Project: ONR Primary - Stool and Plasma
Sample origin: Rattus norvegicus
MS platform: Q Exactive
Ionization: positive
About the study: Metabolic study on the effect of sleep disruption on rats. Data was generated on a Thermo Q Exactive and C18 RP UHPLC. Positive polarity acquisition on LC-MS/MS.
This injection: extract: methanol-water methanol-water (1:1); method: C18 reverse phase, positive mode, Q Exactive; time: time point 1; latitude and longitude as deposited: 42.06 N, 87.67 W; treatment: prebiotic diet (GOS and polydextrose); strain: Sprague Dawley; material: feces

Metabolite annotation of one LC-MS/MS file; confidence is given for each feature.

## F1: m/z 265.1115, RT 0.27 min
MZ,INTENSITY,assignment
55.055,3.23,
70.066,6.49,C4H8N+
72.081,2.40,
81.045,3.53,
84.081,23.80,C5H10N+
86.097,3.64,
98.976,2.08,
101.060,7.95,
116.071,3.67,
119.019,6.03,
122.071,100.00,C6H8N3+
123.055,12.79,C6H7N2O+
123.075,2.39,
127.087,5.41,C6H11N2O+
130.087,2.89,
137.107,2.54,
144.048,39.87,C6H10NOS+
150.006,7.17,
162.993,2.33,
165.102,6.82,C9H13N2O+
177.024,4.17,
218.984,10.38,
219.985,2.33,
235.144,3.02,
246.133,7.09,
265.114,3.98,precursor
Best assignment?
The ion is C12H17N4OS+.

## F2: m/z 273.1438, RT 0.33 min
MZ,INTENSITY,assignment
70.066,9.88,C4H8N+
72.081,4.31,C4H10N+
81.045,2.91,
82.066,4.36,C5H8N+
84.081,100.00,C5H10N+
85.085,2.85,
86.097,2.52,
89.042,4.36,
116.071,4.11,C5H10NO2+
122.071,10.74,
123.074,2.38,
128.071,11.74,C6H10NO2+
130.086,65.53,C6H12NO2+
131.089,2.21,
144.065,2.04,
158.092,4.68,
175.119,4.24,
201.123,2.66,
210.112,8.06,C11H16NO3+ (loss of CH5NO2)
254.115,2.61,
255.134,3.51,
256.130,3.69,
273.146,29.59,precursor
Annotation?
The ion is C12H21N2O5+.

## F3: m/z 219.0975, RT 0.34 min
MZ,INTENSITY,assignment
56.050,15.81,C3H6N+
56.966,18.98,
70.066,18.41,C4H8N+
72.081,29.35,C4H10N+
74.061,44.90,C3H8NO+
84.045,30.93,C4H6NO+
84.081,100.00,C5H10N+
86.097,37.99,C5H12N+
90.055,17.00,C3H8NO2+
100.076,19.10,C5H10NO+
100.991,25.78,
101.060,21.09,C5H9O2+
102.055,20.64,C4H8NO2+
116.071,10.66,C5H10NO2+
118.086,20.54,C5H12NO2+
119.002,19.54,
126.091,8.70,C7H12NO+ (loss of CH3NO4)
128.071,13.18,C6H10NO2+ (loss of C2H5NO3)
129.102,10.06,C6H13N2O+ (loss of C2H2O4)
130.050,33.64,C5H8NO3+ (loss of C3H7NO2)
130.086,36.04,C6H12NO2+ (loss of C2H3NO3)
146.996,10.23,
147.014,13.24,
148.060,77.83,C5H10NO4+ (loss of C3H5NO)
154.086,20.45,
155.118,8.50,
156.066,8.98,C7H10NO3+ (loss of CH5NO2)
156.102,14.28,
165.007,42.48,
172.097,23.95,
173.128,11.63,
174.095,10.49,
183.018,29.71,
191.022,13.56,
200.128,19.85,
202.089,9.27,
Annotation?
Likely formula C8H14N2O5 ([M+H]+, ion C8H15N2O5+).

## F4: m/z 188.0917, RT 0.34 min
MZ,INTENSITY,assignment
55.055,8.45,C4H7+
58.066,4.49,C3H8N+
70.066,22.91,C4H8N+
72.045,3.29,
72.081,77.73,C4H10N+
82.066,11.79,C5H8N+
83.050,4.62,C5H7O+
84.045,4.41,C4H6NO+
84.081,36.04,C5H10N+
88.076,13.54,C4H10NO+
96.081,3.00,
98.097,2.98,
100.076,63.88,C5H10NO+ (loss of C3H4O3)
101.060,18.07,C5H9O2+ (loss of C3H5NO2)
112.076,4.04,C6H10NO+ (loss of C2H4O3)
112.112,3.71,
114.092,13.45,C6H12NO+ (loss of C2H2O3)
116.071,22.49,C5H10NO2+ (loss of C3H4O2)
117.103,8.30,
123.079,6.68,
124.076,10.18,C7H10NO+ (loss of CH2O2 + H2O)
124.112,2.90,
126.091,22.47,C7H12NO+ (loss of CH2O3)
128.071,100.00,C6H10NO2+ (loss of C2H4O2)
129.074,4.41,
129.102,7.38,
130.050,2.93,
130.086,10.35,C6H12NO2+ (loss of C2H2O2)
134.996,3.69,
142.086,54.57,C7H12NO2+ (loss of CH2O2)
142.123,14.46,
144.102,11.07,C7H14NO2+ (loss of CO2)
170.081,5.78,C8H12NO3+ (loss of H2O)
170.117,26.14,
171.149,34.21,
188.092,43.05,precursor
What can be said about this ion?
Likely formula C8H13NO4 ([M+H]+, ion C8H14NO4+).

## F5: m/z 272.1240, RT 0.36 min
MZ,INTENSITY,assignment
56.050,4.30,C3H6N+
70.066,15.52,C4H8N+
72.081,4.83,C4H10N+
81.045,14.53,C4H5N2+
84.045,3.15,C4H6NO+
84.081,63.43,C5H10N+
86.061,3.82,C4H8NO+
87.045,3.32,C4H7O2+
89.043,5.54,
110.072,5.25,C5H8N3+
116.071,5.51,C5H10NO2+
122.071,67.87,C6H8N3+
123.074,9.19,
124.087,3.11,C6H10N3+
128.071,8.31,C6H10NO2+
130.086,36.28,C6H12NO2+
156.077,4.67,C6H10N3O2+
158.092,4.87,C6H12N3O2+
164.082,5.32,C8H10N3O+
166.098,4.65,C8H12N3O+
171.076,5.29,C7H11N2O3+
175.119,3.12,
178.097,6.18,C9H12N3O+ (loss of C2H6O4)
194.093,8.15,C9H12N3O2+ (loss of C2H6O3)
208.110,3.63,
210.113,4.21,
212.103,27.00,C9H14N3O3+ (loss of C2H4O2)
218.092,3.33,C11H12N3O2+ (loss of 3 H2O)
224.103,7.97,C10H14N3O3+ (loss of CH4O2)
226.119,13.04,C10H16N3O3+ (loss of CH2O2)
227.140,3.04,
236.103,15.06,C11H14N3O3+ (loss of 2 H2O)
242.114,19.67,C10H16N3O4+ (loss of CH2O)
254.114,30.42,C11H16N3O4+ (loss of H2O)
255.135,3.25,
272.124,100.00,precursor
Which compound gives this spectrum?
The ion is C11H18N3O5+.

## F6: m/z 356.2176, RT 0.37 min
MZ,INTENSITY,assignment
55.055,1.37,C4H7+
70.066,10.74,C4H8N+
72.082,2.39,C4H10N+
82.066,1.79,C5H8N+
84.045,1.57,C4H6NO+
84.081,27.05,C5H10N+
86.097,4.67,C5H12N+
101.060,3.04,C5H9O2+
102.055,1.24,C4H8NO2+
110.071,4.58,C5H8N3+
116.071,3.87,C5H10NO2+
122.060,1.23,C7H8NO+
122.071,1.17,C6H8N3+
128.071,3.21,C6H10NO2+
130.086,9.37,C6H12NO2+
137.108,1.10,C8H13N2+
147.113,1.15,C6H15N2O2+
152.070,1.93,C8H10NO2+
156.077,3.06,C6H10N3O2+
179.118,2.77,C10H15N2O+
191.119,1.09,C11H15N2O+
209.128,5.42,C11H17N2O2+
227.138,4.76,
242.114,1.23,C10H16N3O4+
263.175,4.28,C15H23N2O2+ (loss of C2H7NO3)
293.114,2.42,
293.187,3.23,C16H25N2O3+ (loss of CH5NO2)
308.195,4.72,
311.196,21.89,C16H27N2O4+ (loss of CH3NO)
312.198,2.02,
320.196,3.17,C17H26N3O3+ (loss of 2 H2O)
338.136,1.41,
338.171,1.28,
338.208,12.01,C17H28N3O4+ (loss of H2O)
339.160,1.13,
356.219,100.00,precursor
What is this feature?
Likely formula C17H29N3O5 ([M+H]+, ion C17H30N3O5+).
Ranked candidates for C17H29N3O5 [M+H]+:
- 15% NC(CCCCN=C1CNCC(CC=CCC(=O)O)C1CO)C(=O)O (in silico)
- 85% not listed

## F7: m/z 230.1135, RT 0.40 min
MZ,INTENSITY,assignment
70.066,7.95,C4H8N+
72.045,3.12,
72.081,4.09,C4H10N+
81.034,2.88,
84.081,5.08,C5H10N+
100.076,100.00,C5H10NO+
114.066,2.14,
114.092,9.47,C6H12NO+
115.087,2.89,
116.071,2.15,
159.076,2.45,
184.108,6.51,C8H14N3O2+ (loss of CH2O2)
211.108,2.28,
213.160,5.21,
230.114,37.89,precursor
Annotation?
The ion is C9H16N3O4+.

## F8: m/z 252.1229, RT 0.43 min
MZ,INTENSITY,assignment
55.055,27.76,C4H7+
59.050,4.66,C3H7O+
59.061,10.34,
70.066,10.45,C4H8N+
72.081,6.65,C4H10N+
81.045,3.79,
83.050,12.74,C5H7O+
84.081,32.01,C5H10N+
86.097,5.54,C5H12N+
101.060,40.09,C5H9O2+
110.072,6.71,
112.075,4.07,C6H10NO+
118.065,5.16,C8H8N+
120.081,8.44,C8H10N+
121.065,4.58,C8H9O+
122.060,4.18,C7H8NO+
122.071,12.61,
130.086,11.01,C6H12NO2+
134.060,6.35,C8H8NO+
136.062,41.70,C4H10NO4+
136.075,7.21,C8H10NO+
137.046,53.17,
151.087,8.50,
152.071,58.94,C8H10NO2+
153.064,6.23,
153.102,6.22,
161.071,10.50,
165.054,6.07,C9H9O3+ (loss of C4H9NO)
172.039,6.92,C10H6NO2+ (loss of C3H12O2)
175.087,6.73,
182.081,6.86,C9H12NO3+ (loss of C4H6O)
206.118,4.49,C12H16NO2+ (loss of CH2O2)
207.077,9.33,
234.123,3.85,
235.109,4.23,
252.122,100.00,precursor
Best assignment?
The ion is C13H18NO4+.

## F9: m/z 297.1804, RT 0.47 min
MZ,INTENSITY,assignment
55.055,3.56,C4H7+
56.050,1.29,C3H6N+
70.066,7.31,C4H8N+
72.081,2.32,C4H10N+
82.066,1.63,C5H8N+
83.050,1.83,C5H7O+
84.081,18.88,C5H10N+
86.097,1.79,C5H12N+
100.076,2.29,C5H10NO+
101.060,5.38,C5H9O2+
110.071,1.76,
116.071,1.45,C5H10NO2+
118.065,1.53,C8H8N+
120.081,2.84,C8H10N+
128.071,1.20,C6H10NO2+
130.086,4.50,C6H12NO2+
134.060,2.64,C8H8NO+
136.062,2.18,
136.076,2.86,C8H10NO+
146.060,1.61,C9H8NO+
149.107,1.21,C9H13N2+
152.070,1.23,C8H10NO2+
162.055,1.25,C9H8NO2+
163.087,3.05,C9H11N2O+
164.071,4.18,C9H10NO2+
164.106,2.23,
166.061,2.79,
179.117,4.56,C10H15N2O+
197.091,1.63,C9H13N2O3+
197.129,5.15,C10H17N2O2+
206.117,1.37,C12H16NO2+ (loss of C3H9NO2)
251.138,1.48,
278.149,1.29,
279.134,1.44,
280.165,1.23,
297.181,100.00,precursor
What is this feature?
Ion C15H25N2O4+; neutral C15H24N2O4, RDBE 5; structure open.

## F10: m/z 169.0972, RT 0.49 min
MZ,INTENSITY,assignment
56.050,2.20,C3H6N+
56.965,2.09,
67.055,1.89,C5H7+
70.066,9.96,C4H8N+ (loss of C4H5NO2)
82.066,1.90,C5H8N+ (loss of C3H5NO2)
84.045,3.21,C4H6NO+ (loss of C4H7NO)
84.081,10.43,C5H10N+ (loss of C3H3NO2)
94.066,2.19,C6H8N+ (loss of C2H5NO2)
96.045,3.72,C5H6NO+ (loss of C3H7NO)
98.060,2.92,C5H8NO+ (loss of C3H5NO)
100.076,2.42,C5H10NO+ (loss of C3H3NO)
109.077,1.97,C6H9N2+ (loss of C2H4O2)
110.060,2.72,C6H8NO+ (loss of C2H5NO)
112.076,2.26,C6H10NO+ (loss of C2H3NO)
120.081,7.21,
121.076,4.68,C7H9N2+ (loss of CH4O2)
121.084,3.55,
122.060,1.88,C7H8NO+ (loss of CH5NO)
122.088,5.83,
123.056,2.15,C6H7N2O+ (loss of C2H6O)
124.076,6.09,C7H10NO+ (loss of CH3NO)
125.071,5.30,C6H9N2O+ (loss of C2H4O)
126.055,4.05,C6H8NO2+ (loss of C2H5N)
133.076,23.52,C8H9N2+ (loss of 2 H2O)
134.060,2.02,C8H8NO+ (loss of H2O + NH3)
138.055,2.71,C7H8NO2+ (loss of CH5N)
139.087,28.17,C7H11N2O+ (loss of CH2O)
140.034,20.96,
140.070,2.49,C7H10NO2+ (loss of CH3N)
141.038,10.08,
141.066,2.39,C6H9N2O2+ (loss of C2H4)
146.974,3.01,
151.087,33.69,C8H11N2O+ (loss of H2O)
152.071,9.20,C8H10NO2+ (loss of NH3)
164.984,8.62,
169.097,100.00,precursor
Annotation?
The ion is C8H13N2O2+.

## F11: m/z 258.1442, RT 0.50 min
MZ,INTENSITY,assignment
56.050,5.16,C3H6N+
60.045,4.58,C2H6NO+
61.012,7.96,
67.055,4.71,C5H7+
69.071,4.70,C5H9+
70.066,43.62,C4H8N+
72.081,28.10,C4H10N+
82.066,9.69,C5H8N+
84.045,10.85,C4H6NO+
84.081,100.00,C5H10N+
85.085,6.72,
86.097,16.62,C5H12N+
89.042,14.93,
96.081,5.90,C6H10N+
98.061,4.83,C5H8NO+
100.076,66.01,C5H10NO+
101.060,10.83,C5H9O2+
104.107,5.37,C5H14NO+
110.072,10.92,C5H8N3+
114.092,30.57,C6H12NO+
116.071,12.51,C5H10NO2+
121.065,7.10,C8H9O+
128.071,10.76,C6H10NO2+
128.107,67.05,C7H14NO+
129.102,11.22,C6H13N2O+
130.086,13.97,C6H12NO2+
140.071,7.04,C7H10NO2+
142.123,17.89,C8H16NO+
194.117,13.93,
211.108,7.09,C10H15N2O3+ (loss of CH5NO)
212.090,5.71,
213.104,4.78,
226.119,8.34,C10H16N3O3+ (loss of CH4O)
239.139,7.18,
240.137,6.00,
241.192,6.52,
Annotation?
Tentative composition C11H20N3O4+. Another ion of the same compound would help confirm this.

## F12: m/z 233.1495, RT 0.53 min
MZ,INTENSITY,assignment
56.050,9.34,C3H6N+
58.066,3.76,
70.066,3.07,
74.061,100.00,C3H8NO+
84.045,4.42,C4H6NO+
84.081,8.87,C5H10N+
86.097,26.86,C5H12N+
101.071,5.49,C4H9N2O+
132.012,2.91,
132.102,28.86,C6H14NO2+
169.133,2.36,
187.144,25.15,C9H19N2O2+ (loss of CH2O2)
215.138,4.40,C10H19N2O3+ (loss of H2O)
233.150,11.56,precursor
Best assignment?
The ion is C10H21N2O4+. Likely class: Carboxylic acids and derivatives.
